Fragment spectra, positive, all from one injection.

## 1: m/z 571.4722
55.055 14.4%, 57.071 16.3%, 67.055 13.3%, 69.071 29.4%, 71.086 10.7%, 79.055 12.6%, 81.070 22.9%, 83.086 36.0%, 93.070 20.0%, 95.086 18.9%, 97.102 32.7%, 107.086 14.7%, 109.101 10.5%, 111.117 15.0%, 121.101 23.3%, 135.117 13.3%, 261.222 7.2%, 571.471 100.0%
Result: The ion is C37H63O4+. Likely class: Glycerolipids. Estimated probability 0.99. RT = 8.5 min.
Assigned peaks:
  55.055 = C4H7+
  57.071 = C4H9+
  67.055 = C5H7+
  69.071 = C5H9+
  71.086 = C5H11+
  79.055 = C6H7+
  81.070 = C6H9+
  83.086 = C6H11+
  93.070 = C7H9+
  95.086 = C7H11+
  97.102 = C7H13+
  107.086 = C8H11+
  109.101 = C8H13+
  111.117 = C8H15+
  121.101 = C9H13+
  135.117 = C10H15+
  261.222 = C18H29O+
  571.471 = C37H63O4+ precursor

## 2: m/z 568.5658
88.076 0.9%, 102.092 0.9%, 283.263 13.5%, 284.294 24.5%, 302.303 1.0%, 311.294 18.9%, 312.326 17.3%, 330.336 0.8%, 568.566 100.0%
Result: The ion is C36H74NO3+. Likely class: Fatty Acyls. Estimated probability 0.99. RT = 8.4 min.
Assigned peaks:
  283.263 = C18H35O2+
  284.294 = C18H38NO+
  311.294 = C20H39O2+
  312.326 = C20H42NO+
  568.566 = C36H74NO3+ precursor

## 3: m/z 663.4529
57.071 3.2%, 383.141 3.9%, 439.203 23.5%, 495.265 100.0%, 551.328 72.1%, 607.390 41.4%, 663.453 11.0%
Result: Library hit: Tris(2,4-di-tert-butylphenyl)phosphate; C42H63O4P; [M+H]+; c1(C(C)(C)C)cc(C(C)(C)C)ccc1OP(=O)(Oc1ccc(C(C)(C)C)cc1C(C)(C)C)Oc1ccc(C(C)(C)C)cc1C(C)(C)C. Class: Organic acids and derivatives > Organic phosphoric acids and derivatives. RT = 8.4 min.
Assigned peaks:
  383.141 = C22H24O4P+
  439.203 = C26H32O4P+
  495.265 = C30H40O4P+
  551.328 = C34H48O4P+
  607.390 = C38H56O4P+
  663.453 = C42H64O4P+ precursor

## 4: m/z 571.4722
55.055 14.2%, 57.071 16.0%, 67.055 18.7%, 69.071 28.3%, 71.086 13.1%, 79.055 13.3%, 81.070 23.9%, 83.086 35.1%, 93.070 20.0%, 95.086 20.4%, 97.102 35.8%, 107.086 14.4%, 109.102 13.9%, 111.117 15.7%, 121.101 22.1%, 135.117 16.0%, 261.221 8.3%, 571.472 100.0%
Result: The ion is C37H63O4+. Likely class: Glycerolipids. Estimated probability 0.99. RT = 8.5 min.
Assigned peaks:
  55.055 = C4H7+
  57.071 = C4H9+
  67.055 = C5H7+
  69.071 = C5H9+
  71.086 = C5H11+
  79.055 = C6H7+
  81.070 = C6H9+
  83.086 = C6H11+
  93.070 = C7H9+
  95.086 = C7H11+
  97.102 = C7H13+
  107.086 = C8H11+
  109.102 = C8H13+
  111.117 = C8H15+
  121.101 = C9H13+
  135.117 = C10H15+
  261.221 = C18H29O+
  571.472 = C37H63O4+ precursor

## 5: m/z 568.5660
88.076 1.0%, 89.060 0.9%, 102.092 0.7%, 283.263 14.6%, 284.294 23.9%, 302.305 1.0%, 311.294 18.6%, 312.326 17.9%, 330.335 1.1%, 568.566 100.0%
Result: The ion is C36H74NO3+. Likely class: Fatty Acyls. Estimated probability 0.99. RT = 8.4 min.
Assigned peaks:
  283.263 = C18H35O2+
  284.294 = C18H38NO+
  302.305 = C18H40NO2+
  311.294 = C20H39O2+
  312.326 = C20H42NO+
  330.335 = C20H44NO2+
  568.566 = C36H74NO3+ precursor

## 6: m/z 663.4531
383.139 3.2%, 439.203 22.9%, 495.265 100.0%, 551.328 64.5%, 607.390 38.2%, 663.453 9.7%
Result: Neutral formula C42H63O4P ([M+H]+); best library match Tris(2,4-di-tert-butylphenyl)phosphate, SMILES CC(C)(C)c1ccc(OP(=O)(Oc2ccc(C(C)(C)C)cc2C(C)(C)C)Oc2ccc(C(C)(C)C)cc2C(C)(C)C)c(C(C)(C)C)c1. Regioisomers cannot be ruled out by MS2. Belongs to Organic acids and derivatives / Organic phosphoric acids and derivatives. RT = 8.5 min.
Assigned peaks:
  383.139 = C22H24O4P+
  439.203 = C26H32O4P+
  495.265 = C30H40O4P+
  551.328 = C34H48O4P+
  607.390 = C38H56O4P+
  663.453 = C42H64O4P+ precursor

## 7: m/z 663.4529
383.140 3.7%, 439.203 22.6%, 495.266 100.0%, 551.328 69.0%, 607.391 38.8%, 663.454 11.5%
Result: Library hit: Tris(2,4-di-tert-butylphenyl)phosphate; C42H63O4P; [M+H]+; CC(C)(C)c1ccc(OP(=O)(Oc2ccc(C(C)(C)C)cc2C(C)(C)C)Oc2ccc(C(C)(C)C)cc2C(C)(C)C)c(C(C)(C)C)c1. Regioisomers cannot be ruled out by MS2. Belongs to Organic acids and derivatives / Organic phosphoric acids and derivatives. RT = 8.3 min.
Assigned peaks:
  383.140 = C22H24O4P+
  439.203 = C26H32O4P+
  495.266 = C30H40O4P+
  551.328 = C34H48O4P+
  607.391 = C38H56O4P+
  663.454 = C42H64O4P+ precursor

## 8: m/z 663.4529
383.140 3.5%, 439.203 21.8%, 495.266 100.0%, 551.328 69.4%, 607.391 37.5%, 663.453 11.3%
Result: Tris(2,4-di-tert-butylphenyl)phosphate, C42H63O4P, [M+H]+, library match (level 2). SMILES c1(OP(=O)(Oc2ccc(C(C)(C)C)cc2C(C)(C)C)Oc2ccc(C(C)(C)C)cc2C(C)(C)C)ccc(C(C)(C)C)cc1C(C)(C)C. Class: Organic phosphoric acids and derivatives. RT = 8.4 min.
Assigned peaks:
  383.140 = C22H24O4P+
  439.203 = C26H32O4P+
  495.266 = C30H40O4P+
  551.328 = C34H48O4P+
  607.391 = C38H56O4P+
  663.453 = C42H64O4P+ precursor

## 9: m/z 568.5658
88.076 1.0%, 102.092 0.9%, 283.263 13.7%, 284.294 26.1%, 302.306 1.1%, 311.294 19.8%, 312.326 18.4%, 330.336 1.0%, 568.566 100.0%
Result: The ion is C36H74NO3+. Likely class: Fatty Acyls. Estimated probability 0.99. RT = 8.3 min.
Assigned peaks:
  283.263 = C18H35O2+
  284.294 = C18H38NO+
  302.306 = C18H40NO2+
  311.294 = C20H39O2+
  312.326 = C20H42NO+
  568.566 = C36H74NO3+ precursor

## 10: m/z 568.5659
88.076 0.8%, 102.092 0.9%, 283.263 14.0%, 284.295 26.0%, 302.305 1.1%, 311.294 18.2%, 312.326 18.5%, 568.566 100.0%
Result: The ion is C36H74NO3+. Likely class: Fatty Acyls. Estimated probability 0.99. RT = 8.4 min.
Assigned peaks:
  283.263 = C18H35O2+
  284.295 = C18H38NO+
  302.305 = C18H40NO2+
  311.294 = C20H39O2+
  312.326 = C20H42NO+
  568.566 = C36H74NO3+ precursor

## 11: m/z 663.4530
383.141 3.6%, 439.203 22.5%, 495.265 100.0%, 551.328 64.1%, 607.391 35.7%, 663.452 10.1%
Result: Tris(2,4-di-tert-butylphenyl)phosphate, C42H63O4P, [M+H]+, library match (level 2). SMILES c1(C(C)(C)C)cc(C(C)(C)C)ccc1OP(=O)(Oc1ccc(C(C)(C)C)cc1C(C)(C)C)Oc1ccc(C(C)(C)C)cc1C(C)(C)C No standard was run, so an isomer is possible. Class: Organic acids and derivatives > Organic phosphoric acids and derivatives. RT = 8.4 min.
Assigned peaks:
  383.141 = C22H24O4P+
  439.203 = C26H32O4P+
  495.265 = C30H40O4P+
  551.328 = C34H48O4P+
  607.391 = C38H56O4P+
  663.452 = C42H64O4P+ precursor

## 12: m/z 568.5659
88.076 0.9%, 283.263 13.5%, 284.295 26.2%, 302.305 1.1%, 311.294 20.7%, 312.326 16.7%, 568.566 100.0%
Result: The ion is C36H74NO3+. Likely class: Fatty Acyls. Estimated probability 0.99. RT = 8.3 min.
Assigned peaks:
  283.263 = C18H35O2+
  284.295 = C18H38NO+
  302.305 = C18H40NO2+
  311.294 = C20H39O2+
  312.326 = C20H42NO+
  568.566 = C36H74NO3+ precursor

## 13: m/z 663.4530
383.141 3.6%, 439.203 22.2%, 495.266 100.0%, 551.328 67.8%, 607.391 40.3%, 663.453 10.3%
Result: [M+H]+, C42H63O4P, C(C)(C)(C)c1cc(C(C)(C)C)ccc1OP(=O)(Oc1ccc(C(C)(C)C)cc1C(C)(C)C)Oc1ccc(C(C)(C)C)cc1C(C)(C)C, Tris(2,4-di-tert-butylphenyl)phosphate [level 2]. Belongs to Organic acids and derivatives > Organic phosphoric acids and derivatives. RT = 8.4 min.
Assigned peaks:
  383.141 = C22H24O4P+
  439.203 = C26H32O4P+
  495.266 = C30H40O4P+
  551.328 = C34H48O4P+
  607.391 = C38H56O4P+
  663.453 = C42H64O4P+ precursor

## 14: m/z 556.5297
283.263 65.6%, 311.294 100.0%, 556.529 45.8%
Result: Best ion formula, uncertain: C34H70NO4+. Estimated probability 0.65. RT = 8.5 min.
Assigned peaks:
  283.263 = C18H35O2+
  311.294 = C20H39O2+
  556.529 = C34H70NO4+ precursor

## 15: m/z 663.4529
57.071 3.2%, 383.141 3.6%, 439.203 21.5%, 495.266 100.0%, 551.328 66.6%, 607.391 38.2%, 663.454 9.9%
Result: [M+H]+ of Tris(2,4-di-tert-butylphenyl)phosphate (C42H63O4P); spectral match. CC(C)(C)c1ccc(OP(=O)(Oc2ccc(C(C)(C)C)cc2C(C)(C)C)Oc2ccc(C(C)(C)C)cc2C(C)(C)C)c(C(C)(C)C)c1 No standard was run, so an isomer is possible. Class: Organic acids and derivatives > Organic phosphoric acids and derivatives. RT = 8.3 min.
Assigned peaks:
  383.141 = C22H24O4P+
  439.203 = C26H32O4P+
  495.266 = C30H40O4P+
  551.328 = C34H48O4P+
  607.391 = C38H56O4P+
  663.454 = C42H64O4P+ precursor

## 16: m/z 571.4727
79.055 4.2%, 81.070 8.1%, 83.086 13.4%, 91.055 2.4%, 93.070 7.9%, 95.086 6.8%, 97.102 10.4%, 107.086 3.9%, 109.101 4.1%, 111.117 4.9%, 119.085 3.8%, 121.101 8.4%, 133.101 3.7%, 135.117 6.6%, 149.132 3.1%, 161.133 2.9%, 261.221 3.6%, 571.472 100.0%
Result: The ion is C37H63O4+. Likely class: Glycerolipids. Estimated probability 0.99. RT = 8.6 min.
Assigned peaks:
  79.055 = C6H7+
  81.070 = C6H9+
  83.086 = C6H11+
  91.055 = C7H7+
  93.070 = C7H9+
  95.086 = C7H11+
  97.102 = C7H13+
  107.086 = C8H11+
  109.101 = C8H13+
  111.117 = C8H15+
  119.085 = C9H11+
  121.101 = C9H13+
  133.101 = C10H13+
  135.117 = C10H15+
  149.132 = C11H17+
  161.133 = C12H17+
  261.221 = C18H29O+
  571.472 = C37H63O4+ precursor

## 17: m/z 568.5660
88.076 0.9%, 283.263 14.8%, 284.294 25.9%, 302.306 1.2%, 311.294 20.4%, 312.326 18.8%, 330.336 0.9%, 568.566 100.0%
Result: The ion is C36H74NO3+. Likely class: Fatty Acyls. Estimated probability 0.99. RT = 8.4 min.
Assigned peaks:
  283.263 = C18H35O2+
  284.294 = C18H38NO+
  302.306 = C18H40NO2+
  311.294 = C20H39O2+
  312.326 = C20H42NO+
  568.566 = C36H74NO3+ precursor

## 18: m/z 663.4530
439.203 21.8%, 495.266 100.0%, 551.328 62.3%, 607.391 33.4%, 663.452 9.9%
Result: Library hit: Tris(2,4-di-tert-butylphenyl)phosphate; C42H63O4P; [M+H]+; CC(C)(C)c1ccc(OP(=O)(Oc2ccc(C(C)(C)C)cc2C(C)(C)C)Oc2ccc(C(C)(C)C)cc2C(C)(C)C)c(C(C)(C)C)c1. Compound class: Organic acids and derivatives / Organic phosphoric acids and derivatives. RT = 8.3 min.
Assigned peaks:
  439.203 = C26H32O4P+
  495.266 = C30H40O4P+
  551.328 = C34H48O4P+
  607.391 = C38H56O4P+
  663.452 = C42H64O4P+ precursor

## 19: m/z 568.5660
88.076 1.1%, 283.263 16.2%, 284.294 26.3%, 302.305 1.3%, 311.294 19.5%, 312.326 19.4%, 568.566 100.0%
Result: The ion is C36H74NO3+. Likely class: Fatty Acyls. Estimated probability 0.99. RT = 8.4 min.
Assigned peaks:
  283.263 = C18H35O2+
  284.294 = C18H38NO+
  302.305 = C18H40NO2+
  311.294 = C20H39O2+
  312.326 = C20H42NO+
  568.566 = C36H74NO3+ precursor

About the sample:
Organism: Symphytum officinale
Mass spectrometer: Orbitrap Fusion
Study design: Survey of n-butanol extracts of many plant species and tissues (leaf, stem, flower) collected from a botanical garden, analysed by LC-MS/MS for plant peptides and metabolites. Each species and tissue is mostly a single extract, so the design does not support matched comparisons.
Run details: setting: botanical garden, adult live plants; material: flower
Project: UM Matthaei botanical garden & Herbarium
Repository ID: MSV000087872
